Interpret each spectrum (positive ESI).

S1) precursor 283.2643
strong (>30%): 69.072 [C5H9+] 81.072 [C6H9+] 83.087 [C6H11+] 93.071 [C7H9+] 95.087 [C7H11+] 97.066 [C6H9O+] 97.103 [C7H13+] 107.087 [C8H11+] 109.103 [C8H13+] 121.103 [C9H13+] 135.118 [C10H15+] 139.112 [C9H15O+] 149.133 [C11H17+] 163.149
medium (5-30%): 67.057 79.056 [C6H7+] 91.056 [C7H7+] 111.082 [C7H11O+] 125.096 [C8H13O+] 153.128 [C10H17O+] 177.166 191.181
-> Ion C18H35O2+, likely [M+H]+ of C18H34O2; structure open. Confidence 0.85. It comes off at 7.0 min.

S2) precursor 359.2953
strong (>30%): 95.087 [C7H11+] 107.087 [C8H11+] 109.102 [C8H13+] 121.102 [C9H13+] 133.102 [C10H13+] 135.118 [C10H15+] 147.117 [C11H15+] 149.134 [C11H17+] 163.149 [C12H19+] 359.296 [C24H39O2+ precursor]
medium (5-30%): 81.071 [C6H9+] 93.071 [C7H9+] 119.087 [C9H11+] 145.102 [C11H13+] 159.117 [C12H15+] 161.134 [C12H17+] 177.129 [C12H17O+] 177.165 [C13H21+] 181.123 [C11H17O2+] 189.165 [C14H21+] 195.139 [C12H19O2+] 249.185 [C16H25O2+]
-> Ion formula C24H39O2+; adduct and structure open. Confidence 1.00. It comes off at 6.8 min.

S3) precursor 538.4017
strong (>30%): 142.027 [C2H9NO4P+] 397.383 [C29H49+]
medium (5-30%): 95.087 [C7H11+] 123.118 [C9H15+] 135.117 [C10H15+] 143.029 147.120 149.134 [C11H17+] 159.116 [C12H15+] 161.134 [C12H17+] 163.148 [C12H19+] 175.148 [C13H19+] 215.181 [C16H23+] 282.277 398.384 [C28H48N+]
weak (<5%): 93.072 [C7H9+] 121.103 [C9H13+] 257.223 399.391
-> Ion C31H57NO4P+, likely [M+H]+ of C31H56NO4P; structure open. Class: Steroids and steroid derivatives. Confidence 0.74. It comes off at 8.7 min.
Possible structures for C31H56NO4P [M+H]+ (probability): CCC(CCC(C)C1CCC2C3CC=C4CC(OP(=O)(O)OCCN)CCC4(C)C3CCC12C)C(C)C, p=0.30; not listed, p=0.70

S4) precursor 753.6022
strong (>30%): 359.295 [C24H39O2+]
medium (5-30%): 135.118 [C10H15+] 149.134 [C11H17+] 163.149 [C12H19+] 177.165 [C13H21+] 195.139 [C12H19O2+] 209.154 [C13H21O2+] 249.186 [C16H25O2+] 263.201 [C17H27O2+] 323.274 [C24H35+] 341.284 [C24H37O+] 360.298
weak (<5%): 169.123 181.123 [C11H17O2+] 191.180 223.170 [C14H23O2+] 235.170 245.227 [C18H29+] 277.217 324.277 342.288 361.302
-> Ion formula C48H81O6+; adduct and structure open. Class: Steroids and steroid derivatives. Confidence 1.00. It comes off at 6.9 min.

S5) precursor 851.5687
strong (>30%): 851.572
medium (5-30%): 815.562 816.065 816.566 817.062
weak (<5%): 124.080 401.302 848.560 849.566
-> Not annotated. It comes off at 9.3 min.

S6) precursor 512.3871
strong (>30%): 142.028 [C2H9NO4P+] 369.352 [C27H45+]
medium (5-30%): 95.087 [C7H11+] 109.102 [C8H13+] 135.118 [C10H15+] 147.118 [C11H15+] 161.134 [C12H17+] 175.150 [C13H19+] 370.354
weak (<5%): 119.086 123.118 133.101 143.029 149.135 [C11H17+] 215.181 [C16H23+] 243.212
-> Ion C29H55NO4P+, likely [M+H]+ of C29H54NO4P; structure open. Confidence 0.78. It comes off at 8.1 min.
Possible structures for C29H54NO4P [M+H]+ (probability): CC(C)CCCC(C)C1CCC2C3CCC4CC(OP(=O)(O)OCCN)CCC4(C)C3CCC12C (in silico), p=0.16; not listed, p=0.84

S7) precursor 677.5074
strong (>30%): 677.508
medium (5-30%): 435.285 [C22H40N2NaO5+] 590.476
weak (<5%): 90.977 128.033 [C3H7NNaO3+] 147.117 348.251 [C19H35NNaO3+] 417.252 436.288 441.327 [C25H45O6+] 443.342 [C25H47O6+] 572.468 591.477 592.483 615.436 615.502 659.494 660.497 675.503 675.678
-> Ion C37H70N2NaO7+, likely [M+Na]+ of C37H70N2O7; structure open. Confidence 0.97. It comes off at 10.0 min.
Possible structures for C37H70N2O7 [M+Na]+ (probability): CC(C)CCCCCCCCCCCC(=O)OC(CCCCCCCCCCCC(C)C)CC(=O)NCC(=O)NC(CO)C(=O)O, p=0.48; NAGlySer 15:0/17:0, CCCCCCCCCCCCCCC(=O)OC(CCCCCCCC)CCCCCCCC(=O)NCC(=O)NC(CO)C(=O)O, p=0.07; CCCC(C)CCCCCCCCCC(CC(=O)NCC(=O)NC(CO)C(=O)O)OC(=O)CCCCCCCCCCCC(C)C, p=0.05; not listed, p=0.40

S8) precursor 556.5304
strong (>30%): 252.268 [C17H34N+] 266.285 [C18H36N+] 270.280 [C17H36NO+] 284.296 [C18H38NO+] 520.508 [C34H66NO2+ (2 H2O lost)] 536.505 538.522 [C34H68NO3+ (H2O lost)] 539.521
medium (5-30%): 95.087 [C7H11+] 123.117 [C9H15+] 254.249 [C16H32NO+] 254.286 [C17H36N+] 264.269 [C18H34N+] 267.233 [C17H31O2+] 268.265 [C17H34NO+] 271.284 285.300 288.289 [C17H38NO2+] 302.305 [C18H40NO2+] 521.512 537.507 556.529 [C34H70NO4+ precursor]
-> Ion C34H70NO4+, likely [M+H]+ of C34H69NO4; structure open. Confidence 0.94. It comes off at 10.0 min.

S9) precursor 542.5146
strong (>30%): 252.269 [C17H34N+] 270.281 [C17H36NO+] 284.297 [C18H38NO+] 506.495 [C33H64NO2+ (2 H2O lost)] 522.491 524.505 [C33H66NO3+ (H2O lost)] 525.508
medium (5-30%): 142.028 142.940 240.269 [C16H34N+] 253.218 [C16H29O2+] 253.272 254.222 254.287 [C17H36N+] 266.285 [C18H36N+] 271.282 285.300 288.290 [C17H38NO2+] 429.332 507.493 523.488 526.515
-> Ion C33H68NO4+, likely [M+H]+ of C33H67NO4; structure open. Confidence 0.94. It comes off at 9.8 min.

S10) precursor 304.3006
strong (>30%): 304.302 [C21H38N+ precursor]
medium (5-30%): 80.050 [C5H6N+]
weak (<5%): 109.102 [C8H13+] 135.116
-> Ion formula C21H38N+; adduct and structure open. Confidence 0.97. It comes off at 7.0 min.

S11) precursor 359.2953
strong (>30%): 93.071 [C7H9+] 95.087 [C7H11+] 107.087 [C8H11+] 109.102 [C8H13+] 121.102 [C9H13+] 135.118 [C10H15+] 149.133 [C11H17+] 163.149 [C12H19+] 359.294 [C24H39O2+ precursor]
medium (5-30%): 81.072 [C6H9+] 119.087 [C9H11+] 123.118 [C9H15+] 133.103 [C10H13+] 147.118 [C11H15+] 161.134 [C12H17+] 177.129 [C12H17O+] 177.165 [C13H21+] 181.123 [C11H17O2+] 189.166 [C14H21+] 195.139 [C12H19O2+] 203.181 [C15H23+] 249.186 [C16H25O2+]
-> Ion formula C24H39O2+; adduct and structure open. Confidence 1.00. It comes off at 6.9 min.

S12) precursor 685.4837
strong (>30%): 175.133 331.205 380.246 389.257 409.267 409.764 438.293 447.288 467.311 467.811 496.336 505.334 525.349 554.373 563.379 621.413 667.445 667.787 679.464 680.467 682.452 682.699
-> No confident match or formula. It comes off at 10.6 min.

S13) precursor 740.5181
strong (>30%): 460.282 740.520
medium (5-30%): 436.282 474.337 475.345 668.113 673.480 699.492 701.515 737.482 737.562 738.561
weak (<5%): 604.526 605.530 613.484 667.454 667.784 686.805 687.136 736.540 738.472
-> Not annotated. It comes off at 10.5 min.

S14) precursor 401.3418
strong (>30%): 137.061 [C8H9O2+]
medium (5-30%): 138.064 163.077 [C10H11O2+] 177.092 [C11H13O2+] 191.110 [C12H15O2+]
weak (<5%): 109.066 [C7H9O+] 139.067 151.074
-> Ion formula C27H45O2+; adduct and structure open. Confidence 0.99. It comes off at 8.2 min.
Possible structures for C27H44O2 [M+H]+ (probability): CC(=CCCC1(C)CCc2cc(O)cc(C)c2O1)CCCC(C)CCCC(C)C, p=0.30; not listed, p=0.70

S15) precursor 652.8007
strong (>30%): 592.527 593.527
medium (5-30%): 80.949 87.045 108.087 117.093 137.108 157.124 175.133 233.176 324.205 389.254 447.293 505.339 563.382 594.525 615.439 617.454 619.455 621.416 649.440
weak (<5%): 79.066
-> Unassigned. It comes off at 10.5 min.

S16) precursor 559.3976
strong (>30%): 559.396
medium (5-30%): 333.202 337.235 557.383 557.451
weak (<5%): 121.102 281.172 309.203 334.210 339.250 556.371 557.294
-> Unknown. It comes off at 8.0 min.

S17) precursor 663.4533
strong (>30%): 495.266 [C30H40O4P+] 551.326
medium (5-30%): 383.137 439.202 [C26H32O4P+] 440.209 496.267 552.331 607.390 [C38H56O4P+ (C4H8 lost)] 608.391 663.453 [C42H64O4P+ precursor]
weak (<5%): 90.977 497.274 609.395 661.496
-> [M+H]+ of Tris(2,4-di-tert-butylphenyl)phosphate (C42H63O4P); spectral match. c1(C(C)(C)C)ccc(OP(=O)(Oc2ccc(C(C)(C)C)cc2C(C)(C)C)Oc2ccc(C(C)(C)C)cc2C(C)(C)C)c(C(C)(C)C)c1 Isomers are not excluded. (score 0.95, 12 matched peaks). It comes off at 10.9 min.

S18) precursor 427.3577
strong (>30%): 165.092 [C10H13O2+]
medium (5-30%): 81.072 83.087 [C6H11+] 133.103 [C10H13+] 149.096 [C10H13O+] 151.075 [C9H11O2+] 159.120 161.099 163.113 [C11H15O+] 166.096 173.137 177.090 179.110 189.091 [C12H13O2+] 189.126 190.100 191.107 [C12H15O2+] 192.111 203.104 203.143 [C14H19O+] 205.124 [C13H17O2+] 215.181 [C16H23+]
-> Ion formula C29H47O2+; adduct and structure open. Confidence 0.94. It comes off at 8.1 min.
Possible structures for C29H46O2 [M+H]+ (probability): CC(C)=CCCC(C)=CCCC(C)CCCC1(C)CCc2c(C)c(O)c(C)c(C)c2O1, p=0.48; not listed, p=0.52

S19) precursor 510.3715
strong (>30%): 142.027 [C2H9NO4P+] 147.118 [C11H15+] 161.133 [C12H17+] 369.352 [C27H45+ (piece *C1CCC2(C)C(=CCC3C2CCC2(C)C(C(C)CCCC(C)C)CCC32)C1)] 370.355
medium (5-30%): 95.087 [C7H11+] 109.102 [C8H13+] 119.087 [C9H11+] 121.102 [C9H13+] 123.118 [C9H15+] 133.103 [C10H13+] 135.118 [C10H15+] 149.134 [C11H17+] 175.149 [C13H19+] 189.166 [C14H21+] 203.180 [C15H23+] 215.180 [C16H23+] 229.196 [C17H25+] 233.227 [C17H29+] 243.211 [C18H27+] 257.227 [C19H29+] 259.243 [C19H31+]
-> [M+H]+ of C29H52NO4P; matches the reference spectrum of CC(C)CCCC(C)C1CCC2C3CC=C4CC(OP(=O)(O)OCCN)CCC4(C)C3CCC12C. It comes off at 7.9 min.

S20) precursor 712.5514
strong (>30%): 339.269 [C24H35O+] 414.301 415.305
medium (5-30%): 135.117 [C10H15+] 158.081 [C7H12NO3+] 211.149 [C16H19+] 215.181 [C16H23+] 229.159 [C16H21O+] 304.189 321.259 [C24H33+] 322.261 [C16H36NO5+] 340.273 429.332
weak (<5%): 161.136 175.151 [C13H19+] 203.146 [C14H19O+] 225.163 243.177 [C17H23O+] 243.210 306.206 318.207 416.307
-> Ion formula C44H74NO6+; adduct and structure open. Confidence 0.96. It comes off at 9.8 min.

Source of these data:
Organism or sample type: Homo sapiens
MS platform: maXis
Preparation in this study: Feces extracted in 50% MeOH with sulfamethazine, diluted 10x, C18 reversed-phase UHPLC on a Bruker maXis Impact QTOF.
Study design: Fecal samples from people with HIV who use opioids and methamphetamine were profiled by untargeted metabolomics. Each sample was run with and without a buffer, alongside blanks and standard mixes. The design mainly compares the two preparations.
Extract: 50% methanol
Material: feces
Clinical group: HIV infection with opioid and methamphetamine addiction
Treatment: with buffer
Method: C18 RP-UHPLC, Bruker maXis Impact
Project: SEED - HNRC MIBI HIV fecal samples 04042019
Tags: CMI, SEED, HIV, fecal, Human
